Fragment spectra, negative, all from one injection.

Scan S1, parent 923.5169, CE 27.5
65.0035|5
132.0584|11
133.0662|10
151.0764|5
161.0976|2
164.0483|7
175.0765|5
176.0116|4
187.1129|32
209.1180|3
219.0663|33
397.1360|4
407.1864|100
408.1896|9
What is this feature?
No annotation.

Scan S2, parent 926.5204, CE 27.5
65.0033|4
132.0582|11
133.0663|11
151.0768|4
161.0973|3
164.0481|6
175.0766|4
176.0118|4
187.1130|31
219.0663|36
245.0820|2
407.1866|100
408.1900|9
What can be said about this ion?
No confident match or formula.

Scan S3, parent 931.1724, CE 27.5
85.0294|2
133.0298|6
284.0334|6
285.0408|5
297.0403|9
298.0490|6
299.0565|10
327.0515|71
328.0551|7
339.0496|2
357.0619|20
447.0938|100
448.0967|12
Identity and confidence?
Unknown.

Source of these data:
Study organism: Rhynchosia volubilis
Instrument: Q Exactive
Study: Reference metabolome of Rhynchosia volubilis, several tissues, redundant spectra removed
